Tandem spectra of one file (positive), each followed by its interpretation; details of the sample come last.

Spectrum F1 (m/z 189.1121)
79.0549:13[C6H7+ (C3H10O4 lost)] 87.0810:5[C5H11O+ (C4H6O3 lost)] 97.0653:18[C6H9O+ (C3H8O3 lost)] 111.0808:84[C7H11O+ (C2H6O3 lost)] 125.0599:13[C7H9O2+ (C2H8O2 lost)] 129.0912:22[C7H13O2+ (C2H4O2 lost)] 143.0704:100[C7H11O3+ (C2H6O lost)] 157.0860:10[C8H13O3+ (CH4O lost)] 175.0966:13[C8H15O4+ (CH2 lost)]
Result: Likely formula C9H16O4 ([M+H]+, ion C9H17O4+). Observed at 420 s.

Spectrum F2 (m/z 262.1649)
91.0548:2 93.0704:5[C7H9+ (C5H15NO5 lost)] 107.0859:13[C8H11+ (C4H13NO5 lost)] 117.0702:3 125.0963:20[C8H13O+ (C4H11NO4 lost)] 135.0805:13[C9H11O+ (C3H13NO4 lost)] 153.0910:100[C9H13O2+ (C3H11NO3 lost)] 163.0753:3 167.1067:9[C10H15O2+ (C2H9NO3 lost)] 171.1013:3 181.0859:50[C10H13O3+ (C2H11NO2 lost)] 185.1172:7[C10H17O3+ (C2H7NO2 lost)] 199.0965:44[C10H15O4+ (C2H9NO lost)] 213.1122:54[C11H17O4+ (CH7NO lost)]
Result: Likely formula C12H20O5 ([M+NH4]+, ion C12H24NO5+). Observed at 432 s.
Ranked candidates for C12H20O5 [M+NH4]+: 42% dimethyl 4-oxodecanedioate, COC(=O)CCCCCC(=O)CCC(=O)OC; 4% dimethyl 5-oxodecanedioate, COC(=O)CCCCC(=O)CCCC(=O)OC; 54% something else

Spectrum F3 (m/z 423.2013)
173.0957:73 189.0908:75[C12H13O2+] 199.1123:75[C14H15O+] 213.1274:84[C15H17O+] 215.1067:74[C14H15O2+] 225.1276:76[C16H17O+ (C6H14O7 lost)] 229.1222:80[C15H17O2+ (C7H14O6 lost)] 239.1077:73 253.1226:87 257.1154:75 285.1493:73[C18H21O3+ (C4H10O5 lost)] 299.1650:74[C19H23O3+ (C3H8O5 lost)] 313.1439:93[C19H21O4+ (C3H10O4 lost)] 327.1600:100[C20H23O4+ (C2H8O4 lost)] 345.1705:92[C20H25O5+ (C2H6O3 lost)] 359.1858:89[C21H27O5+ (CH2O2 + H2O lost)] 388.1827:75 405.1915:96[C22H29O7+ (H2O lost)]
Result: Likely formula C22H30O8 ([M+H]+, ion C22H31O8+). Observed at 451 s.

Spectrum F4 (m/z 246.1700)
91.0547:7[C7H7+ (C5H17NO4 lost)] 105.0702:3 107.0859:3 109.1015:7[C8H13+ (C4H11NO4 lost)] 119.0857:2 133.1013:45[C10H13+ (C2H11NO4 lost)] 143.0856:2 151.1118:24[C10H15O+ (C2H9NO3 lost)] 161.0961:10[C11H13O+ (CH11NO3 lost)] 179.1067:14[C11H15O2+ (CH9NO2 lost)] 197.1172:14[C11H17O3+ (CH7NO lost)] 211.1329:4[C12H19O3+ (H2O + NH3 lost)] 215.1278:100[C11H19O4+ (CH5N lost)] 229.1434:13[C12H21O4+ (NH3 lost)]
Result: Likely formula C12H20O4 ([M+NH4]+, ion C12H24NO4+). Observed at 475 s.
Ranked candidates for C12H20O4 [M+NH4]+: 6% COC(=O)CCCCCCC1CCC(=O)O1 (in silico); 94% something else

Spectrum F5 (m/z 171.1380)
79.0549:14[C6H7+ (C4H12O2 lost)] 81.0705:29[C6H9+ (C4H10O2 lost)] 83.0498:21[C5H7O+ (C5H12O lost)] 83.0862:22[C6H11+ (C4H8O2 lost)] 93.0704:40[C7H9+ (C3H10O2 lost)] 95.0861:100[C7H11+ (C3H8O2 lost)] 97.0653:68[C6H9O+ (C4H10O lost)] 100.1125:25 101.0602:12[C5H9O2+ (C5H10 lost)] 107.0860:25[C8H11+ (C2H8O2 lost)] 109.1016:16[C8H13+ (C2H6O2 lost)] 111.0808:16[C7H11O+ (C3H8O lost)] 111.1172:14[C8H15+ (C2H4O2 lost)] 121.1015:15[C9H13+ (CH6O2 lost)] 135.1170:30[C10H15+ (2 H2O lost)] 139.1118:20[C9H15O+ (CH4O lost)] 153.1275:74[C10H17O+ (H2O lost)] 171.1379:76[C10H19O2+ (precursor)]
Result: Ion formula C10H19O2+; adduct and structure open. Observed at 482 s.

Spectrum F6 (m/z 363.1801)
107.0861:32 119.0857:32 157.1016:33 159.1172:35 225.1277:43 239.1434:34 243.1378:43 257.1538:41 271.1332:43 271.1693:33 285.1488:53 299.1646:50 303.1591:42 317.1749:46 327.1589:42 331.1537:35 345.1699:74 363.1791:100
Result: No confident match or formula. Observed at 489 s.

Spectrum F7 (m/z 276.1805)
93.0703:2 95.0860:5[C7H11+ (C6H15NO5 lost)] 107.0858:6[C8H11+ (C5H15NO5 lost)] 111.0443:3 121.1013:11[C9H13+ (C4H13NO5 lost)] 131.0856:6[C10H11+ (C3H15NO5 lost)] 133.1012:3 139.1117:9[C9H15O+ (C4H11NO4 lost)] 149.0961:20[C10H13O+ (C3H13NO4 lost)] 167.1066:100[C10H15O2+ (C3H11NO3 lost)] 177.0910:9[C11H13O2+ (C2H13NO3 lost)] 181.1222:6[C11H17O2+ (C2H9NO3 lost)] 195.1015:40[C11H15O3+ (C2H11NO2 lost)] 209.1171:3 213.1120:49[C11H17O4+ (C2H9NO lost)] 227.1276:44[C12H19O4+ (CH7NO lost)]
Result: Likely formula C13H22O5 ([M+NH4]+, ion C13H26NO5+). Observed at 490 s.
Ranked candidates for C13H22O5 [M+NH4]+: 43% dimethyl 4-oxoundecanedioate, COC(=O)CCCCCCC(=O)CCC(=O)OC; 9% dimethyl 6-oxoundecanedioate, COC(=O)CCCCC(=O)CCCCC(=O)OC; 6% dimethyl 5-oxoundecanedioate, COC(=O)CCCCCC(=O)CCCC(=O)OC; 6% dimethyl 2-(4-oxobutyl)heptanedioate, COC(=O)CCCCC(CCCC=O)C(=O)OC; 36% something else

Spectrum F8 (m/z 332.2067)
95.0497:6[C6H7O+] 95.0860:5[C7H11+] 107.0493:5[C7H7O+] 129.0550:9[C6H9O3+] 135.0442:10[C8H7O2+ (C8H23NO4 lost)] 149.0962:7[C10H13O+ (C6H17NO5 lost)] 167.0709:10[C9H11O3+ (C7H19NO3 lost)] 191.1066:21 205.1225:10[C13H17O2+ (C3H13NO4 lost)] 209.1172:6 215.1067:6[C14H15O2+ (C2H15NO4 lost)] 223.1326:29 233.1172:29[C14H17O3+ (C2H13NO3 lost)] 251.1274:34 265.1435:100[C15H21O4+ (CH9NO2 lost)] 283.1544:7[C15H23O5+ (CH7NO lost)] 297.1725:7 315.1577:6
Result: Likely formula C16H26O6 ([M+NH4]+, ion C16H30NO6+). Observed at 504 s.

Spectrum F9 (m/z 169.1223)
79.0549:8[C6H7+ (C4H10O2 lost)] 81.0705:100[C6H9+ (C4H8O2 lost)] 83.0862:25[C6H11+ (C4H6O2 lost)] 85.0654:4 91.0548:11[C7H7+ (C3H10O2 lost)] 93.0704:19[C7H9+ (C3H8O2 lost)] 95.0860:9[C7H11+ (C3H6O2 lost)] 105.0703:14[C8H9+ (C2H8O2 lost)] 107.0859:5[C8H11+ (C2H6O2 lost)] 109.0651:6[C7H9O+ (C3H8O lost)] 109.1015:7[C8H13+ (C2H4O2 lost)] 111.0808:6[C7H11O+ (C3H6O lost)] 123.1171:45[C9H15+ (CH2O2 lost)] 124.1123:8 125.1075:8 133.1013:17[C10H13+ (2 H2O lost)] 151.1118:4[C10H15O+ (H2O lost)] 169.1224:5[C10H17O2+ (precursor)]
Result: Ion formula C10H17O2+; adduct and structure open. Possibly formed in the source. Observed at 505 s.

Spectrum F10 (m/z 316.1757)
145.1013:24[C11H13+ (C4H13NO6 lost)] 149.0964:25[C10H13O+ (C5H13NO5 lost)] 161.0961:14[C11H13O+ (C4H13NO5 lost)] 163.1118:11[C11H15O+ (C4H11NO5 lost)] 165.0912:71[C10H13O2+ (C5H13NO4 lost)] 179.1068:11[C11H15O2+ (C4H11NO4 lost)] 189.0911:47[C12H13O2+ (C3H13NO4 lost)] 191.1068:16[C12H15O2+ (C3H11NO4 lost)] 205.1224:100[C13H17O2+ (C2H9NO4 lost)] 207.1020:18[C12H15O3+ (C3H11NO3 lost)] 221.1173:69[C13H17O3+ (C2H9NO3 lost)] 223.1328:25[C13H19O3+ (C2H7NO3 lost)] 225.1122:46[C12H17O4+ (C3H9NO2 lost)] 235.0967:36[C13H15O4+ (C2H11NO2 lost)] 249.1124:50[C14H17O4+ (CH9NO2 lost)] 267.1229:95[C14H19O5+ (CH7NO lost)] 285.1334:41[C14H21O6+ (CH5N lost)] 299.1491:35[C15H23O6+ (NH3 lost)]
Result: Likely formula C15H22O6 ([M+NH4]+, ion C15H26NO6+). Observed at 512 s.

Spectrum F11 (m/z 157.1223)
79.0549:32[C6H7+ (C3H10O2 lost)] 81.0705:94[C6H9+ (C3H8O2 lost)] 83.0498:23[C5H7O+ (C4H10O lost)] 83.0861:4 85.0655:5[C5H9O+ (C4H8O lost)] 91.0547:3 93.0704:93[C7H9+ (C2H8O2 lost)] 95.0860:62[C7H11+ (C2H6O2 lost)] 97.0652:52[C6H9O+ (C3H8O lost)] 97.1016:88[C7H13+ (C2H4O2 lost)] 99.0809:3 101.0601:6[C5H9O2+ (C4H8 lost)] 111.1171:26[C8H15+ (CH2O2 lost)] 115.1122:3 121.1014:100[C9H13+ (2 H2O lost)] 139.1117:98[C9H15O+ (H2O lost)] 142.0780:3 157.1222:5[C9H17O2+ (precursor)]
Result: Likely formula C9H16O2 ([M+H]+, ion C9H17O2+). Observed at 515 s.
Ranked candidates for C9H16O2 [M+H]+: 16% Delta-nonalactone, CCCCC1CCCC(=O)O1; 10% -Nonanolactone, CCCCCC1CCC(=O)O1; 3% 3-Methyl-4-octanolide, CCCCC1OC(=O)CC1C; 71% something else

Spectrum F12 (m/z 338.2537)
107.0860:8[C8H11+] 119.0856:9[C9H11+] 159.1171:7[C12H15+ (C4H21NO6 lost)] 161.0964:7[C11H13O+ (C5H23NO5 lost)] 171.1380:100[C10H19O2+ (C6H17NO4 lost)] 173.0959:7[C12H13O+ (C4H23NO5 lost)] 173.1323:15[C13H17+ (C3H19NO6 lost)] 243.1383:12 257.1531:9 261.1490:8 275.1644:16 285.1851:7 289.1429:7 303.1589:21 303.1951:11 321.1339:7 321.1698:39 321.2062:12
Result: Likely formula C16H32O6 ([M+NH4]+, ion C16H36NO6+). Observed at 526 s.
Ranked candidates for C16H32O6 [M+NH4]+: 26% 2-[2-[2-(2-hydroxyethoxy)ethoxy]ethoxy]ethyl octanoate, CCCCCCCC(=O)OCCOCCOCCOCCO; 74% something else

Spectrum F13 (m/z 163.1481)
79.0548:21[C6H7+ (C6H12 lost)] 81.0705:21[C6H9+ (C6H10 lost)] 83.0860:8[C6H11+ (C6H8 lost)] 91.0546:10[C7H7+ (C5H12 lost)] 93.0704:44[C7H9+ (C5H10 lost)] 95.0860:23[C7H11+ (C5H8 lost)] 105.0338:9 105.0704:6[C8H9+ (C4H10 lost)] 107.0859:70[C8H11+ (C4H8 lost)] 117.0700:8 119.0857:4[C9H11+ (C3H8 lost)] 121.1014:45[C9H13+ (C3H6 lost)] 135.0805:8 135.1169:20[C10H15+ (C2H4 lost)] 140.0297:8 145.0650:6 145.1010:7 163.1481:100[C12H19+ (precursor)]
Result: Ion formula C12H19+; adduct and structure open. Observed at 529 s.

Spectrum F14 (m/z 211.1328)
81.0705:41[C6H9+ (C6H10O3 lost)] 91.0549:16[C7H7+ (C5H12O3 lost)] 93.0705:11[C7H9+ (C5H10O3 lost)] 95.0861:18[C7H11+ (C5H8O3 lost)] 97.0653:9[C6H9O+ (C6H10O2 lost)] 105.0704:22[C8H9+ (C4H10O3 lost)] 107.0858:10[C8H11+ (C4H8O3 lost)] 109.0653:11[C7H9O+ (C5H10O2 lost)] 119.0859:24[C9H11+ (C3H8O3 lost)] 121.1015:14[C9H13+ (C3H6O3 lost)] 123.1171:24[C9H15+ (C3H4O3 lost)] 133.1012:9[C10H13+ (C2H6O3 lost)] 147.1169:60[C11H15+ (CH2O2 + H2O lost)] 157.1012:16[C12H13+ (3 H2O lost)] 165.1275:24[C11H17O+ (CH2O2 lost)] 175.1119:14[C12H15O+ (2 H2O lost)] 183.1381:100[C11H19O2+ (CO lost)] 211.1328:13[C12H19O3+ (precursor)]
Result: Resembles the [M+H]+ spectrum of FA 12:2;O2 (m/z 229.1434); the precursor differs by -H2O. That gives C12H19O3+. The scaffold is a hypothesis. Observed at 535 s.

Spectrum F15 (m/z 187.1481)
81.0705:15[C6H9+ (C8H10 lost)] 85.1019:7[C6H13+ (C8H6 lost)] 91.0547:6[C7H7+ (C7H12 lost)] 93.0701:6[C7H9+ (C7H10 lost)] 95.0859:10[C7H11+ (C7H8 lost)] 105.0702:17[C8H9+ (C6H10 lost)] 109.1013:20[C8H13+ (C6H6 lost)] 117.0708:6[C9H9+ (C5H10 lost)] 118.9677:6 119.9757:6 127.0757:7 131.0857:37[C10H11+ (C4H8 lost)] 143.0860:8[C11H11+ (C3H8 lost)] 145.1012:42[C11H13+ (C3H6 lost)] 159.0810:14 159.1168:29[C12H15+ (C2H4 lost)] 172.0883:6 187.1479:100[C14H19+ (precursor)]
Result: Ion formula C14H19+; adduct and structure open. Observed at 547 s.

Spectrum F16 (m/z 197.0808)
79.0548:5[C6H7+ (C4H6O4 lost)] 81.0705:7[C6H9+ (C4H4O4 lost)] 91.0547:6[C7H7+ (C3H6O4 lost)] 93.0703:4[C7H9+ (C3H4O4 lost)] 95.0860:13[C7H11+ (C3H2O4 lost)] 105.0701:10[C8H9+ (C2H4O4 lost)] 107.0859:35[C8H11+ (C2H2O4 lost)] 109.0650:7[C7H9O+ (C3H4O3 lost)] 109.1017:8[C8H13+ (C2O4 lost)] 123.0806:6[C8H11O+ (C2H2O3 lost)] 133.0649:7[C9H9O+ (CH2O2 + H2O lost)] 135.1169:5 137.0964:5 151.0753:12[C9H11O2+ (CH2O2 lost)] 153.0698:18 161.1325:4 179.1069:7 197.0810:100[C10H13O4+ (precursor)]
Result: Ion formula C10H13O4+; adduct and structure open. Observed at 550 s.

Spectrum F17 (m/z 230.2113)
81.0705:13[C6H9+ (C7H19NO2 lost)] 83.0861:3 85.0653:3 93.0704:4 95.0860:16[C7H11+ (C6H17NO2 lost)] 97.1016:2 99.0809:3 107.0859:5[C8H11+ (C5H17NO2 lost)] 109.1015:3 121.1014:8[C9H13+ (C4H15NO2 lost)] 123.1170:3 135.1169:7[C10H15+ (C3H13NO2 lost)] 137.1325:2 177.1638:9[C13H21+ (2 H2O + NH3 lost)] 213.1848:100[C13H25O2+ (NH3 lost)]
Result: Likely formula C13H24O2 ([M+NH4]+, ion C13H28NO2+). Class: Organooxygen compounds. Observed at 576 s.
Ranked candidates for C13H24O2 [M+NH4]+: 8% 11-methyldodecane-2,10-dione, CC(=O)CCCCCCCC(=O)C(C)C; 5% tridecane-2,12-dione, CC(=O)CCCCCCCCCC(C)=O; 87% something else

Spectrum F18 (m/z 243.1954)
81.0705:54[C6H9+ (C8H18O3 lost)] 83.0862:46[C6H11+ (C8H16O3 lost)] 93.0705:9[C7H9+ (C7H18O3 lost)] 95.0861:100[C7H11+ (C7H16O3 lost)] 97.1017:34[C7H13+ (C7H14O3 lost)] 107.0859:15[C8H11+ (C6H16O3 lost)] 109.1016:80[C8H13+ (C6H14O3 lost)] 111.0808:9[C7H11O+ (C7H16O2 lost)] 119.0859:10[C9H11+ (C5H16O3 lost)] 121.1014:9[C9H13+ (C5H14O3 lost)] 123.1171:35[C9H15+ (C5H12O3 lost)] 133.1013:19[C10H13+ (C4H14O3 lost)] 147.1168:11[C11H15+ (C3H12O3 lost)] 161.1325:16[C12H17+ (C2H10O3 lost)] 179.1795:23[C13H23+ (CH2O2 + H2O lost)] 189.1275:43 189.1638:30[C14H21+ (3 H2O lost)] 243.1960:66[C14H27O3+ (precursor)]
Result: Level 3: related to the [M+H-H2O]+ ion of Brassylic acid, O=C(O)CCCCCCCCCCCC(=O)O, with +CH4 (+16.0313 Da). Ion formula C14H27O3+. Treat the relationship as a lead only. Observed at 578 s.

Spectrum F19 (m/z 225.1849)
81.0705:40[C6H9+ (C8H16O2 lost)] 83.0862:17[C6H11+ (C8H14O2 lost)] 93.0704:10[C7H9+ (C7H16O2 lost)] 95.0860:51[C7H11+ (C7H14O2 lost)] 97.1017:11[C7H13+ (C7H12O2 lost)] 105.0703:11[C8H9+ (C6H16O2 lost)] 107.0859:12[C8H11+ (C6H14O2 lost)] 109.1015:33[C8H13+ (C6H12O2 lost)] 119.0857:10[C9H11+ (C5H14O2 lost)] 121.1015:8[C9H13+ (C5H12O2 lost)] 123.0807:31[C8H11O+ (C6H14O lost)] 123.1170:14[C9H15+ (C5H10O2 lost)] 133.1013:12 147.1170:14[C11H15+ (C3H10O2 lost)] 161.1326:9[C12H17+ (C2H8O2 lost)] 179.1432:11[C12H19O+ (C2H6O lost)] 189.1636:8[C14H21+ (2 H2O lost)] 197.1537:100[C12H21O2+ (C2H4 lost)]
Result: Ion formula C14H25O2+; adduct and structure open. Observed at 579 s.

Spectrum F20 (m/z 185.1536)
79.0549:8 81.0705:27[C6H9+ (C5H12O2 lost)] 83.0498:6 83.0861:62[C6H11+ (C5H10O2 lost)] 85.0654:6 93.0704:42[C7H9+ (C4H12O2 lost)] 95.0860:21[C7H11+ (C4H10O2 lost)] 97.0653:27[C6H9O+ (C5H12O lost)] 97.1016:15 107.0859:40[C8H11+ (C3H10O2 lost)] 109.1015:21[C8H13+ (C3H8O2 lost)] 111.0808:24[C7H11O+ (C4H10O lost)] 121.1014:29[C9H13+ (C2H8O2 lost)] 123.1170:8[C9H15+ (C2H6O2 lost)] 125.0962:9[C8H13O+ (C3H8O lost)] 125.1327:5 149.1325:100[C11H17+ (2 H2O lost)] 167.1431:38[C11H19O+ (H2O lost)]
Result: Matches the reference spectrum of delta-Undecalactone. Formula C11H20O2, ion [M+H]+, structure CCCCCCC1CCCC(=O)O1. Could also be gamma-Undecalactone (CCCCCCCC1CCC(=O)O1). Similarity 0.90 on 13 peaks. Observed at 585 s.

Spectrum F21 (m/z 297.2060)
81.0705:54[C6H9+] 93.0704:41[C7H9+] 95.0861:62[C7H11+] 105.0702:34[C8H9+ (C9H20O4 lost)] 107.0859:51[C8H11+ (C9H18O4 lost)] 109.1015:47[C8H13+ (C9H16O4 lost)] 111.0445:38[C6H7O2+ (C11H22O2 lost)] 119.0857:39[C9H11+ (C8H18O4 lost)] 121.1017:47[C9H13+ (C8H16O4 lost)] 131.0859:29[C10H11+ (C7H18O4 lost)] 133.1014:38[C10H13+ (C7H16O4 lost)] 135.1171:33[C10H15+ (C7H14O4 lost)] 159.1170:34[C12H15+ (C5H14O4 lost)] 195.1017:36[C11H15O3+ (C6H14O lost)] 223.0930:33 223.1164:31 261.1852:100[C17H25O2+ (2 H2O lost)] 279.1964:53[C17H27O3+ (H2O lost)]
Result: Tentative composition C17H29O4+. Observed at 587 s.

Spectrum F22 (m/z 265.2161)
81.0705:26[C6H9+ (C11H20O2 lost)] 93.0704:19[C7H9+ (C10H20O2 lost)] 95.0860:31[C7H11+ (C10H18O2 lost)] 97.0652:14[C6H9O+ (C11H20O lost)] 107.0859:19[C8H11+ (C9H18O2 lost)] 109.1015:22[C8H13+ (C9H16O2 lost)] 119.0858:13[C9H11+ (C8H18O2 lost)] 121.1014:19[C9H13+ (C8H16O2 lost)] 133.1014:16[C10H13+ (C7H16O2 lost)] 135.1169:21[C10H15+ (C7H14O2 lost)] 145.1013:12[C11H13+ (C6H16O2 lost)] 147.1166:11[C11H15+ (C6H14O2 lost)] 149.0230:10 149.1326:14[C11H17+ (C6H12O2 lost)] 173.1326:10 191.1064:23 233.1531:10 265.2165:100[C17H29O2+ (precursor)]
Result: Ion formula C17H29O2+; adduct and structure open. Observed at 597 s.

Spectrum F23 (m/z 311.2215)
81.0705:18[C6H9+] 93.0705:13[C7H9+] 95.0861:27[C7H11+] 107.0859:13[C8H11+] 109.1015:27[C8H13+] 119.0859:17[C9H11+ (C9H20O4 lost)] 121.1014:20[C9H13+ (C9H18O4 lost)] 133.1013:13[C10H13+ (C8H18O4 lost)] 149.0962:20[C10H13O+ (C8H18O3 lost)] 163.1115:12[C11H15O+ (C7H16O3 lost)] 191.1066:16 209.1169:72 237.1085:13 251.1430:19 265.1799:100[C16H25O3+ (C2H6O lost)] 275.2008:16[C18H27O2+ (2 H2O lost)] 279.1600:39 293.2116:13[C18H29O3+ (H2O lost)]
Result: Ion formula C18H31O4+; adduct and structure open. Observed at 597 s.

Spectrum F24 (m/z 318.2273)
81.0705:7[C6H9+] 83.0498:3 93.0704:4 95.0860:6[C7H11+] 111.0444:14[C6H7O2+] 121.1014:5[C9H13+ (C7H19NO5 lost)] 149.1326:3 157.1224:8[C9H17O2+ (C7H15NO3 lost)] 163.1482:7[C12H19+ (C4H13NO5 lost)] 173.1326:5[C13H17+ (C3H15NO5 lost)] 181.1587:28[C12H21O+ (C4H11NO4 lost)] 191.1432:4 201.1277:4 209.1537:10[C13H21O2+ (C3H11NO3 lost)] 219.1382:5[C14H19O2+ (C2H13NO3 lost)] 237.1485:40[C14H21O3+ (C2H11NO2 lost)] 255.1591:100[C14H23O4+ (C2H9NO lost)] 269.1751:20[C15H25O4+ (CH7NO lost)]
Result: Likely formula C16H28O5 ([M+NH4]+, ion C16H32NO5+). Observed at 601 s.

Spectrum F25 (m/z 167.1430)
79.0549:13[C6H7+ (C5H12O lost)] 81.0705:34[C6H9+ (C5H10O lost)] 83.0861:42[C6H11+ (C5H8O lost)] 84.9603:82 93.0704:36[C7H9+ (C4H10O lost)] 95.0860:24[C7H11+ (C4H8O lost)] 97.0652:21[C6H9O+ (C5H10 lost)] 97.1017:7[C7H13+ (C4H6O lost)] 102.9706:19 107.0859:41[C8H11+ (C3H8O lost)] 109.1015:19[C8H13+ (C3H6O lost)] 111.0807:18[C7H11O+ (C4H8 lost)] 120.9811:11 121.1014:29[C9H13+ (C2H6O lost)] 123.1170:9[C9H15+ (C2H4O lost)] 125.1076:9 149.1326:100[C11H17+ (H2O lost)] 167.1427:66[C11H19O+ (precursor)]
Result: Ion formula C11H19O+; adduct and structure open. Observed at 603 s.

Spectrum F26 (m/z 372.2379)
95.0861:8[C7H11+] 97.0653:6[C6H9O+] 145.1013:6[C11H13+] 161.0961:6[C11H13O+] 179.1068:9[C11H15O2+ (C8H19NO4 lost)] 207.1014:7 219.1743:24[C15H23O+ (C4H11NO5 lost)] 235.0965:6 235.1692:11[C15H23O2+ (C4H11NO4 lost)] 245.1537:21[C16H21O2+ (C3H13NO4 lost)] 263.1642:100[C16H23O3+ (C3H11NO3 lost)] 267.1226:10 273.1485:11 277.1800:61[C17H25O3+ (C2H9NO3 lost)] 291.1591:61 305.1747:20 305.2110:6 323.1856:69[C18H27O5+ (CH7NO lost)]
Result: Likely formula C19H30O6 ([M+NH4]+, ion C19H34NO6+). Observed at 610 s.

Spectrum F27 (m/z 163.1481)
79.0549:20[C6H7+ (C6H12 lost)] 81.0705:32[C6H9+ (C6H10 lost)] 83.0860:11[C6H11+ (C6H8 lost)] 91.0550:17[C7H7+ (C5H12 lost)] 93.0704:60[C7H9+ (C5H10 lost)] 95.0497:8 95.0862:27[C7H11+ (C5H8 lost)] 105.0344:9 105.0705:6[C8H9+ (C4H10 lost)] 107.0859:94[C8H11+ (C4H8 lost)] 117.0701:11 121.0652:9 121.1014:62[C9H13+ (C3H6 lost)] 135.0807:17 135.1168:31[C10H15+ (C2H4 lost)] 145.0655:13 145.1016:19 163.1481:100[C12H19+ (precursor)]
Result: Ion formula C12H19+; adduct and structure open. Possibly formed in the source. Observed at 610 s.

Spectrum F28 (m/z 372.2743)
81.0705:63[C6H9+] 83.0862:47[C6H11+] 95.0861:83[C7H11+] 97.1018:38[C7H13+] 107.0860:28[C8H11+] 109.1016:100[C8H13+] 111.0808:48[C7H11O+] 121.1014:35[C9H13+] 123.1171:45[C9H15+] 135.1170:28[C10H15+] 149.1326:50[C11H17+] 151.1482:30[C11H19+] 245.1744:31 277.2162:30 291.2676:38 305.2112:97 323.2217:42 337.2731:37
Result: Likely formula C20H34O5 ([M+NH4]+, ion C20H38NO5+). Observed at 620 s.

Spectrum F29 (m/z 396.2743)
81.0705:60[C6H9+] 95.0861:58[C7H11+] 105.0704:34[C8H9+] 107.0861:40[C8H11+] 109.1018:35[C8H13+] 119.0861:41[C9H11+] 133.1017:36[C10H13+] 145.1015:33[C11H13+] 147.1175:39[C11H15+] 165.0550:50[C9H9O3+] 193.1225:34[C12H17O2+] 209.1178:42[C12H17O3+ (C10H21NO2 lost)] 210.1211:42 221.1174:100[C13H17O3+ (C9H21NO2 lost)] 238.1148:56 287.1646:36 305.1755:49 347.1852:45
Result: Likely formula C22H34O5 ([M+NH4]+, ion C22H38NO5+). Observed at 622 s.
Ranked candidates for C22H34O5 [M+NH4]+: 16% Pleuromutilin, C=CC1(C)CC(OC(=O)CO)C2(C)C(C)CCC3(CCC(=O)C32)C(C)C1O; 84% something else

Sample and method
Source given for the study: environmental samples
MS platform: Q Exactive
Preparation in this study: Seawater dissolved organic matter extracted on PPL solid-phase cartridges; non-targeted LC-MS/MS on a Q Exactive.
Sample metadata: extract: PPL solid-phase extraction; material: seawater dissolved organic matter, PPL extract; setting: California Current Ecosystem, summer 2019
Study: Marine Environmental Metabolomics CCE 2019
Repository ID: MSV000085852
